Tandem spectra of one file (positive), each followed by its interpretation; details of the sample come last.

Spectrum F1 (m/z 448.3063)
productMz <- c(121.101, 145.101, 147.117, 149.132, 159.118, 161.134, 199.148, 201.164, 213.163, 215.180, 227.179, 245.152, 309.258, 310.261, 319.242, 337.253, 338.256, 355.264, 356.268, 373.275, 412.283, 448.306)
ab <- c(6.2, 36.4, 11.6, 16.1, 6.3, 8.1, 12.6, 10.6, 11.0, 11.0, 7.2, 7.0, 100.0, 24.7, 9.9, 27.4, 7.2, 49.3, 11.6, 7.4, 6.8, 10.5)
Ion formula C26H42NO5+; adduct and structure open. Class: Steroids and steroid derivatives. Confidence 1.00. RT = 302 s.
Peak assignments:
  121.101: C9H13+
  145.101: C11H13+
  147.117: C11H15+
  149.132: C11H17+
  161.134: C12H17+
  199.148: C15H19+
  201.164: C15H21+
  213.163: C16H21+
  215.180: C16H23+
  227.179: C17H23+
  309.258: C23H33+ (C3H9NO5 lost)
  319.242: C24H31+ (C2H11NO5 lost)
  337.253: C24H33O+ (C2H9NO4 lost)
  355.264: C24H35O2+ (C2H7NO3 lost)
  373.275: C24H37O3+ (C2H5NO2 lost)
  412.283: C26H38NO3+ (2 H2O lost)
  448.306: C26H42NO5+ (precursor)

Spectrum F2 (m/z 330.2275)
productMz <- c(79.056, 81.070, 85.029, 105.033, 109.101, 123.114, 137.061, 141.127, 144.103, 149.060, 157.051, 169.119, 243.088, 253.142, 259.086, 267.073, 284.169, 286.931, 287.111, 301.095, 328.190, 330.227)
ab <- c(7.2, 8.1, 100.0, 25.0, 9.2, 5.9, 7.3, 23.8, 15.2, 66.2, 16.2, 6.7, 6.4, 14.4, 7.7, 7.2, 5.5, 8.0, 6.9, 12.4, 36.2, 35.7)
Level 3: CAR 10:1;O | C17H31NO5 | [M+H]+. RT = 219 s.
Peak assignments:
  81.070: C6H9+
  85.029: C4H5O2+
  105.033: C7H5O+
  109.101: C8H13+
  137.061: C8H9O2+ (C9H23NO3 lost)
  141.127: C9H17O+ (C8H15NO4 lost)
  144.103: C7H14NO2+ (C10H18O3 lost)
  149.060: C9H9O2+ (C8H23NO3 lost)
  330.227: C17H32NO5+ (precursor)

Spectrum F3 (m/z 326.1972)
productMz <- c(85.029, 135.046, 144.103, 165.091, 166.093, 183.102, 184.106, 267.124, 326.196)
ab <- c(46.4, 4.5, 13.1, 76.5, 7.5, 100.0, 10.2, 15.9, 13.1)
Lipid: CAR 10:3;O (C17H27NO5, [M+H]+). RT = 255 s.
Peak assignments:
  85.029: C4H5O2+
  144.103: C7H14NO2+ (C10H14O3 lost)
  165.091: C10H13O2+ (C7H15NO3 lost)
  183.102: C10H15O3+ (C7H13NO2 lost)
  267.124: C14H19O5+ (C3H9N lost)
  326.196: C17H28NO5+ (precursor)

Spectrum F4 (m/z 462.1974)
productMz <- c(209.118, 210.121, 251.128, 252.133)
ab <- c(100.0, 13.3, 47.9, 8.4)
Likely formula C20H28O11 ([M+NH4]+, ion C20H32NO11+). Confidence 0.99. RT = 283 s.
Peak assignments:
  209.118: C12H17O3+
  251.128: C14H19O4+

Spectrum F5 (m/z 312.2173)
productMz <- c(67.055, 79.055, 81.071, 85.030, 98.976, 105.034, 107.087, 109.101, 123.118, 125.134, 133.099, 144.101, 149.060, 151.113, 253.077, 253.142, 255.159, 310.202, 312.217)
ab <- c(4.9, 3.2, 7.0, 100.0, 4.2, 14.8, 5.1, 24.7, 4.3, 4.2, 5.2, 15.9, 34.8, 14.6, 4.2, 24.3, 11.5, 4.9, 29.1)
[M+H]+ of CAR 10:2, C17H29NO4 (rule-based lipid annotation). The chain is known only by its carbons and double bonds. RT = 255 s.
Peak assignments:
  67.055: C5H7+
  105.034: C7H5O+
  109.101: C8H13+
  123.118: C9H15+ (C8H15NO4 lost)
  144.101: C7H14NO2+ (C10H16O2 lost)
  149.060: C9H9O2+ (C8H21NO2 lost)
  151.113: C10H15O+ (C7H15NO3 lost)
  255.159: C14H23O4+ (C3H7N lost)
  312.217: C17H30NO4+ (precursor)

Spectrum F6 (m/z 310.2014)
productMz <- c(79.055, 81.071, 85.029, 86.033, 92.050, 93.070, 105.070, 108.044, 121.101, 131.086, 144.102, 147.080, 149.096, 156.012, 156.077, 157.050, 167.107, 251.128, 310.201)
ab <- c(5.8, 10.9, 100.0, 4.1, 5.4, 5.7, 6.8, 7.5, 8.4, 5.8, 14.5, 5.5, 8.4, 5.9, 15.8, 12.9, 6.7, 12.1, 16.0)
CAR 10:3, C17H27NO4, [M+H]+; acylcarnitine by its class-specific fragments. RT = 235 s.
Peak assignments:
  79.055: C6H7+
  81.071: C6H9+
  85.029: C4H5O2+
  92.050: C6H6N+
  93.070: C7H9+
  105.070: C8H9+
  108.044: C6H6NO+
  121.101: C9H13+ (C8H15NO4 lost)
  131.086: C10H11+ (C7H17NO4 lost)
  144.102: C7H14NO2+ (C10H14O2 lost)
  147.080: C10H11O+ (C7H17NO3 lost)
  149.096: C10H13O+ (C7H15NO3 lost)
  157.050: C7H9O4+ (C10H19N lost)
  167.107: C10H15O2+ (C7H13NO2 lost)
  251.128: C14H19O4+ (C3H9N lost)
  310.201: C17H28NO4+ (precursor)

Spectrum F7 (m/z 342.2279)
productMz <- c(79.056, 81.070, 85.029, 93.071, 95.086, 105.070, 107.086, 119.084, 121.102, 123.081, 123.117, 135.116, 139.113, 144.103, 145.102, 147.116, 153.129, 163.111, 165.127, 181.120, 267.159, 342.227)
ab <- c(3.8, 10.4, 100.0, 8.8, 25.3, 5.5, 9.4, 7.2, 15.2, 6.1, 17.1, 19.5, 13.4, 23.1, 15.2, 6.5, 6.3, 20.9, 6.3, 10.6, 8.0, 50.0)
Fragments are those of a acylcarnitine. Mass fits CAR 11:2;O, C18H31NO5, as [M+H]+. RT = 207 s.
Peak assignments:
  81.070: C6H9+
  85.029: C4H5O2+
  95.086: C7H11+
  105.070: C8H9+
  107.086: C8H11+
  121.102: C9H13+
  123.081: C8H11O+
  123.117: C9H15+
  135.116: C10H15+
  145.102: C11H13+ (C7H19NO5 lost)
  147.116: C11H15+ (C7H17NO5 lost)
  163.111: C11H15O+ (C7H17NO4 lost)
  165.127: C11H17O+ (C7H15NO4 lost)
  267.159: C15H23O4+ (C3H9NO lost)
  342.227: C18H32NO5+ (precursor)

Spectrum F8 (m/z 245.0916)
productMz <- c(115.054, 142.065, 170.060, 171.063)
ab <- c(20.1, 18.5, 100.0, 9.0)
Likely formula C13H12N2O3 ([M+H]+, ion C13H13N2O3+). Class: Carboxylic acids and derivatives. Confidence 1.00. RT = 202 s.
Ranked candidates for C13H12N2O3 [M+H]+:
  Indolyl-3-acryloylglycine, O=C(O)CNC(=O)C=Cc1c[nH]c2ccccc12 30%
  2-[3-(1H-indol-2-yl)prop-2-enoylamino]acetic acid, O=C(O)CNC(=O)C=Cc1cc2ccccc2[nH]1 18%
  not listed 52%
Peak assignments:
  115.054: C9H7+ (C4H6N2O3 lost)
  142.065: C10H8N+ (C3H5NO3 lost)
  170.060: C11H8NO+ (C2H5NO2 lost)

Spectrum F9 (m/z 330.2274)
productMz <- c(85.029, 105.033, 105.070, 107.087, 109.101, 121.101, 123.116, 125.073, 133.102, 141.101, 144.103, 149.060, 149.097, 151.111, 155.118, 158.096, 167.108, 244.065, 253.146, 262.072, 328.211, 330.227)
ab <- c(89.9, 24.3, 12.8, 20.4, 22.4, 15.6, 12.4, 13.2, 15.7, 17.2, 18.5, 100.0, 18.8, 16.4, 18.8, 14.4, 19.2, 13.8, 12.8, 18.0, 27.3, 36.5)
[M+H]+ of CAR 10:1;O, C17H31NO5 (rule-based lipid annotation). RT = 189 s.
Peak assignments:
  85.029: C4H5O2+
  105.033: C7H5O+
  105.070: C8H9+
  109.101: C8H13+
  121.101: C9H13+
  144.103: C7H14NO2+ (C10H18O3 lost)
  149.060: C9H9O2+ (C8H23NO3 lost)
  149.097: C10H13O+ (C7H19NO4 lost)
  151.111: C10H15O+ (C7H17NO4 lost)
  158.096: C11H12N+ (C6H20O5 lost)
  167.108: C10H15O2+ (C7H17NO3 lost)
  330.227: C17H32NO5+ (precursor)

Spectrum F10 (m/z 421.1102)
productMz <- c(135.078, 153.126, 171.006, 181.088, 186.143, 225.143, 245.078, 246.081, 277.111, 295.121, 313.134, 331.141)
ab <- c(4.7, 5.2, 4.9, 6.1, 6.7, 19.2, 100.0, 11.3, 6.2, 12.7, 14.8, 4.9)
Not annotated. RT = 242 s

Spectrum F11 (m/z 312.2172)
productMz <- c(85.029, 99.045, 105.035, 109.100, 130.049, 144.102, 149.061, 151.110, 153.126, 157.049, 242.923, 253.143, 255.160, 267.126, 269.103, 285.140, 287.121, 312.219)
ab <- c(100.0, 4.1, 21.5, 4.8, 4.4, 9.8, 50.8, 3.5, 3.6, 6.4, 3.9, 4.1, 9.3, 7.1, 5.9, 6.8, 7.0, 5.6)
[M+H]+ of CAR 10:2, C17H29NO4 (rule-based lipid annotation). RT = 267 s.
Peak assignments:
  85.029: C4H5O2+
  99.045: C5H7O2+
  144.102: C7H14NO2+ (C10H16O2 lost)
  157.049: C7H9O4+ (C10H21N lost)
  253.143: C14H21O4+ (C3H9N lost)
  255.160: C14H23O4+ (C3H7N lost)
  312.219: C17H30NO4+ (precursor)

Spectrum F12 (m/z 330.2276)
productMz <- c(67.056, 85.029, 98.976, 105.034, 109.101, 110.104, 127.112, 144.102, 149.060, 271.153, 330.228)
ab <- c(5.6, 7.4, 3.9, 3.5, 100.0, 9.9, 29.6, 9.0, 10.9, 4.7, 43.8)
Ion formula C17H32NO5+; adduct and structure open. Confidence 1.00. RT = 232 s.
Peak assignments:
  85.029: C4H5O2+
  109.101: C8H13+
  127.112: C8H15O+
  144.102: C7H14NO2+ (C10H18O3 lost)
  149.060: C9H9O2+ (C8H23NO3 lost)

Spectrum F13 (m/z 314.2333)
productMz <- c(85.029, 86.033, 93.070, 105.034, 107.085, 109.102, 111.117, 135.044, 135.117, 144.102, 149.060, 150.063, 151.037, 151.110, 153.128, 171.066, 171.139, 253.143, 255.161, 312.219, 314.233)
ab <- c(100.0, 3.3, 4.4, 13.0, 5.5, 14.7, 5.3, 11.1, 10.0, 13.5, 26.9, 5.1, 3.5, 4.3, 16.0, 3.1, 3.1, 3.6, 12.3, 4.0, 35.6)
CAR 10:1, C17H31NO4, [M+H]+; acylcarnitine by its class-specific fragments. Double-bond position and branching are not determined. RT = 261 s.
Peak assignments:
  85.029: C4H5O2+
  93.070: C7H9+
  105.034: C7H5O+
  107.085: C8H11+
  109.102: C8H13+
  111.117: C8H15+
  135.044: C8H7O2+ (C9H25NO2 lost)
  135.117: C10H15+ (C7H17NO4 lost)
  144.102: C7H14NO2+ (C10H18O2 lost)
  149.060: C9H9O2+ (C8H23NO2 lost)
  153.128: C10H17O+ (C7H15NO3 lost)
  314.233: C17H32NO4+ (precursor)

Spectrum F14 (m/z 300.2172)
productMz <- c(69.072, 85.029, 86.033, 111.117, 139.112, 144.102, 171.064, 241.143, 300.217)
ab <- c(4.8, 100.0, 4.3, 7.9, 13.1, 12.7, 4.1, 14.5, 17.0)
acylcarnitine; CAR 9:1; C16H29NO4; [M+H]+. RT = 238 s.
Peak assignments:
  85.029: C4H5O2+
  111.117: C8H15+ (C8H15NO4 lost)
  139.112: C9H15O+ (C7H15NO3 lost)
  144.102: C7H14NO2+ (C9H16O2 lost)
  241.143: C13H21O4+ (C3H9N lost)
  300.217: C16H30NO4+ (precursor)

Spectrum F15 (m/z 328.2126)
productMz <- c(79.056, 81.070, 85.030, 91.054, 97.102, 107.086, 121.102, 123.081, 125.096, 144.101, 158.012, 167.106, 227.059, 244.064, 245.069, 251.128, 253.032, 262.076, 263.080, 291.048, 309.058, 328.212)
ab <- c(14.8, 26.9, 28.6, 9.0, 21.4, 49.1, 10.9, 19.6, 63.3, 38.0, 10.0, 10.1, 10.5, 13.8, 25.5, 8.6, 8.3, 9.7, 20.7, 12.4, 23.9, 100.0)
[M+H]+ of CAR 10:2;O, C17H29NO5 (rule-based lipid annotation). RT = 210 s.
Peak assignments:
  81.070: C6H9+
  91.054: C7H7+
  97.102: C7H13+
  107.086: C8H11+
  121.102: C9H13+
  123.081: C8H11O+
  125.096: C8H13O+
  144.101: C7H14NO2+ (C10H16O3 lost)
  167.106: C10H15O2+ (C7H15NO3 lost)
  251.128: C14H19O4+ (C3H11NO lost)
  328.212: C17H30NO5+ (precursor)

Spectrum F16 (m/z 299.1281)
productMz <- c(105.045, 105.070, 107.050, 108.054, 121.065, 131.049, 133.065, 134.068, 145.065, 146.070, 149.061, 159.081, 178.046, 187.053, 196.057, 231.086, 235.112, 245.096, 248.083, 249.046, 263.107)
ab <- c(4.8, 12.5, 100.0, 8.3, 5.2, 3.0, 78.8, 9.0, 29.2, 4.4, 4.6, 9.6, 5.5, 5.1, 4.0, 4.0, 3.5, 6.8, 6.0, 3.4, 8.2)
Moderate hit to Enterolactone, O=C1OCC(Cc2cccc(O)c2)C1Cc1cccc(O)c1; C18H18O4 as [M+H]+. The formula is firmer than the structure. Class: Lignans, neolignans and related compounds > Furanoid lignans. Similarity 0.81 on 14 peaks. RT = 225 s.
Peak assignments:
  105.070: C8H9+ (C10H10O4 lost)
  107.050: C7H7O+ (C11H12O3 lost)
  121.065: C8H9O+ (C10H10O3 lost)
  131.049: C9H7O+ (C9H12O3 lost)
  133.065: C9H9O+ (C9H10O3 lost)
  145.065: C10H9O+ (C8H10O3 lost)
  149.061: C9H9O2+ (C9H10O2 lost)
  159.081: C11H11O+ (C7H8O3 lost)
  235.112: C17H15O+ (CH2O2 + H2O lost)
  245.096: C18H13O+ (3 H2O lost)
  263.107: C18H15O2+ (2 H2O lost)

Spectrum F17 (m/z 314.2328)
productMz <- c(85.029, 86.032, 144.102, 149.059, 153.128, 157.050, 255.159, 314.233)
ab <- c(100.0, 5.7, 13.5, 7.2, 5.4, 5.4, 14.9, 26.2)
acylcarnitine; CAR 10:1; C17H31NO4; [M+H]+. RT = 271 s.
Peak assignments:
  85.029: C4H5O2+
  144.102: C7H14NO2+ (C10H18O2 lost)
  149.059: C9H9O2+ (C8H23NO2 lost)
  153.128: C10H17O+ (C7H15NO3 lost)
  157.050: C7H9O4+ (C10H23N lost)
  255.159: C14H23O4+ (C3H9N lost)
  314.233: C17H32NO4+ (precursor)

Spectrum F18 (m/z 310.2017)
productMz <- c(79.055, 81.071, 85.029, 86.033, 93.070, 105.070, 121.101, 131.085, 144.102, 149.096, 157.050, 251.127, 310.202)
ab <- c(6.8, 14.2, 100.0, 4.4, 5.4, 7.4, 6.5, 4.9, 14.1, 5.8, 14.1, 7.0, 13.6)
[M+H]+ of CAR 10:3, C17H27NO4 (rule-based lipid annotation). RT = 236 s.
Peak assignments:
  85.029: C4H5O2+
  93.070: C7H9+
  105.070: C8H9+
  121.101: C9H13+ (C8H15NO4 lost)
  131.085: C10H11+ (C7H17NO4 lost)
  144.102: C7H14NO2+ (C10H14O2 lost)
  149.096: C10H13O+ (C7H15NO3 lost)
  157.050: C7H9O4+ (C10H19N lost)
  251.127: C14H19O4+ (C3H9N lost)
  310.202: C17H28NO4+ (precursor)

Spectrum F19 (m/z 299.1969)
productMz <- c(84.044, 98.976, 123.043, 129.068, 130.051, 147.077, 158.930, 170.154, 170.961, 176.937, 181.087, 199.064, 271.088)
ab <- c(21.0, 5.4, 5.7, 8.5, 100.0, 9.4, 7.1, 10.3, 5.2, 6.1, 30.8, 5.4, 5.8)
Likely formula C15H26N2O4 ([M+H]+, ion C15H27N2O4+). Class: Carboxylic acids and derivatives. Confidence 0.93. RT = 277 s.
Peak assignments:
  84.044: C4H6NO+
  123.043: C7H7O2+ (C8H20N2O2 lost)
  130.051: C5H8NO3+ (C10H19NO lost)
  147.077: C5H11N2O3+ (C10H16O lost)
  170.154: C10H20NO+ (C5H7NO3 lost)
  181.087: C10H13O3+ (C5H14N2O lost)

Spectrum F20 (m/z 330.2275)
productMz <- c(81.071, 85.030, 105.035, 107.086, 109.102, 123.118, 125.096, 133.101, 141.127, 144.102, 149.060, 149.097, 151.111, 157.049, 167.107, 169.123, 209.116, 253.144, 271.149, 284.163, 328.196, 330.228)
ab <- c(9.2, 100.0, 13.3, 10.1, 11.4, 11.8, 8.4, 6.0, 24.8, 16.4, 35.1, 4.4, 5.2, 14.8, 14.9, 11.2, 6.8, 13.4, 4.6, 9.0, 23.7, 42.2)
acylcarnitine; CAR 10:1;O; C17H31NO5; [M+H]+. RT = 217 s.
Peak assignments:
  81.071: C6H9+
  107.086: C8H11+
  123.118: C9H15+
  125.096: C8H13O+
  133.101: C10H13+ (C7H19NO5 lost)
  141.127: C9H17O+ (C8H15NO4 lost)
  144.102: C7H14NO2+ (C10H18O3 lost)
  149.060: C9H9O2+ (C8H23NO3 lost)
  149.097: C10H13O+ (C7H19NO4 lost)
  157.049: C7H9O4+ (C10H23NO lost)
  167.107: C10H15O2+ (C7H17NO3 lost)
  169.123: C10H17O2+ (C7H15NO3 lost)
  253.144: C14H21O4+ (C3H11NO lost)
  330.228: C17H32NO5+ (precursor)

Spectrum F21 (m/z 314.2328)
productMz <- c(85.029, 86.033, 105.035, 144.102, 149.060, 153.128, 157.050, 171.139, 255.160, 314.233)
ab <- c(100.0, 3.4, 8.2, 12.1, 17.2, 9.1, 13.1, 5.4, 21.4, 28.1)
Level 3: CAR 10:1 | C17H31NO4 | [M+H]+. RT = 269 s.
Peak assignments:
  85.029: C4H5O2+
  105.035: C7H5O+
  144.102: C7H14NO2+ (C10H18O2 lost)
  149.060: C9H9O2+ (C8H23NO2 lost)
  153.128: C10H17O+ (C7H15NO3 lost)
  157.050: C7H9O4+ (C10H23N lost)
  171.139: C10H19O2+ (C7H13NO2 lost)
  255.160: C14H23O4+ (C3H9N lost)
  314.233: C17H32NO4+ (precursor)

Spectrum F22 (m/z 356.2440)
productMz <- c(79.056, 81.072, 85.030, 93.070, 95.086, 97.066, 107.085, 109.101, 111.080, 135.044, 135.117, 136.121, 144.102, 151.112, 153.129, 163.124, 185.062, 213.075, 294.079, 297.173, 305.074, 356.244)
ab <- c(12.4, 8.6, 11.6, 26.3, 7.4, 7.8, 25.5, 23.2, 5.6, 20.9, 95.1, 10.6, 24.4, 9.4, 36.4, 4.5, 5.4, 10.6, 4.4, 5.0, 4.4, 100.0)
Ion formula C19H34NO5+; adduct and structure open. Confidence 0.99. RT = 259 s.
Peak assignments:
  93.070: C7H9+
  95.086: C7H11+
  97.066: C6H9O+
  107.085: C8H11+
  109.101: C8H13+
  111.080: C7H11O+
  135.044: C8H7O2+
  135.117: C10H15+
  144.102: C7H14NO2+
  151.112: C10H15O+
  213.075: C10H13O5+ (C9H21N lost)

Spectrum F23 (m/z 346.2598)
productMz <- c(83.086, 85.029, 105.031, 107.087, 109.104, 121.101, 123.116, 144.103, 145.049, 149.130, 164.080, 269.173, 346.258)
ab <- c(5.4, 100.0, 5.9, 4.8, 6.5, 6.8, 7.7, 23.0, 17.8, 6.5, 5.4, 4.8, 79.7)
CAR 11:0;O, C18H35NO5, [M+H]+; acylcarnitine by its class-specific fragments. RT = 266 s.
Peak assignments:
  83.086: C6H11+
  85.029: C4H5O2+
  121.101: C9H13+
  123.116: C9H15+
  144.103: C7H14NO2+
  145.049: C6H9O4+
  346.258: C18H36NO5+ (precursor)

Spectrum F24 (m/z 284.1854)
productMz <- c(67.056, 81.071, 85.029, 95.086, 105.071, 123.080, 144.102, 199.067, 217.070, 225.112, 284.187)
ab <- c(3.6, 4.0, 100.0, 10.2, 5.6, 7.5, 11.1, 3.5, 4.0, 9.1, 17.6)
Fragments are those of a acylcarnitine. Mass fits CAR 8:2, C15H25NO4, as [M+H]+. RT = 191 s.
Peak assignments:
  81.071: C6H9+
  85.029: C4H5O2+ (C11H21NO2 lost)
  95.086: C7H11+ (C8H15NO4 lost)
  105.071: C8H9+ (C7H17NO4 lost)
  123.080: C8H11O+ (C7H15NO3 lost)
  144.102: C7H14NO2+ (C8H12O2 lost)
  225.112: C12H17O4+ (C3H9N lost)
  284.187: C15H26NO4+ (precursor)

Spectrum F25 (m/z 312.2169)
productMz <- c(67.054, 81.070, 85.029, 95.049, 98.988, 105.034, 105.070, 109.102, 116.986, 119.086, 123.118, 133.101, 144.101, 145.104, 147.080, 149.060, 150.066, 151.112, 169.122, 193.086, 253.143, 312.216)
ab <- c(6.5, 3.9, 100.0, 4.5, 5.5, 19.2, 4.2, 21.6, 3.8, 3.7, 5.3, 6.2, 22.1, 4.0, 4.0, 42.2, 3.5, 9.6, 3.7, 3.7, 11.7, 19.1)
Level 3: CAR 10:2 | C17H29NO4 | [M+H]+. RT = 256 s.
Peak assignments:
  67.054: C5H7+
  85.029: C4H5O2+
  95.049: C6H7O+
  105.034: C7H5O+
  105.070: C8H9+
  109.102: C8H13+
  133.101: C10H13+ (C7H17NO4 lost)
  144.101: C7H14NO2+ (C10H16O2 lost)
  147.080: C10H11O+ (C7H19NO3 lost)
  149.060: C9H9O2+ (C8H21NO2 lost)
  151.112: C10H15O+ (C7H15NO3 lost)
  253.143: C14H21O4+ (C3H9N lost)
  312.216: C17H30NO4+ (precursor)

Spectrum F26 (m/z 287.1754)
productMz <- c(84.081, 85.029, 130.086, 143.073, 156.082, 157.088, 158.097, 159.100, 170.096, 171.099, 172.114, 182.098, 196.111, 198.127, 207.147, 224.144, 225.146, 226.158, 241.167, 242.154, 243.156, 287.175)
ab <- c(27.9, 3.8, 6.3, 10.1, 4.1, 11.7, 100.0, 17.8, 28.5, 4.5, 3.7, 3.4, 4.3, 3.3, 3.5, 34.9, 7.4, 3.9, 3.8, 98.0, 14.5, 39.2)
Ion formula C17H23N2O2+; adduct and structure open. Class: Carboxylic acids and derivatives. Confidence 0.99. RT = 251 s.
Peak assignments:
  84.081: C5H10N+
  130.086: C6H12NO2+ (C11H11N lost)
  143.073: C10H9N+•
  157.088: C11H11N+•
  158.097: C11H12N+ (C6H11NO2 lost)
  170.096: C12H12N+ (C5H11NO2 lost)
  196.111: C14H14N+ (C3H9NO2 lost)
  224.144: C16H18N+ (CH5NO2 lost)
  242.154: C16H20NO+ (CH3NO lost)
  287.175: C17H23N2O2+ (precursor)

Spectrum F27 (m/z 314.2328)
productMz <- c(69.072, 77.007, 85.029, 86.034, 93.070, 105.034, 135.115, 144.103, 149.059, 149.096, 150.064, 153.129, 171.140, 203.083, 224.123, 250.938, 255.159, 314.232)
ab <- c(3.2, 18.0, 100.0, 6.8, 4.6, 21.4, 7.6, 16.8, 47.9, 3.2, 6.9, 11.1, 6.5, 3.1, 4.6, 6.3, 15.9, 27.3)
Lipid: CAR 10:1 (C17H31NO4, [M+H]+). RT = 277 s.
Peak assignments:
  85.029: C4H5O2+
  93.070: C7H9+
  105.034: C7H5O+
  144.103: C7H14NO2+ (C10H18O2 lost)
  149.059: C9H9O2+ (C8H23NO2 lost)
  255.159: C14H23O4+ (C3H9N lost)
  314.232: C17H32NO4+ (precursor)

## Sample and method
Source: Homo sapiens
MS platform: impact
Preparation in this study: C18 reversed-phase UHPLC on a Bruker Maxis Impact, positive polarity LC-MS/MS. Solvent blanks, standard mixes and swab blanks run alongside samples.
Material: Urine
Method: C18 RP-UHPLC, positive mode, Bruker Maxis Impact
Clinical group: non-type 1 diabetes
Data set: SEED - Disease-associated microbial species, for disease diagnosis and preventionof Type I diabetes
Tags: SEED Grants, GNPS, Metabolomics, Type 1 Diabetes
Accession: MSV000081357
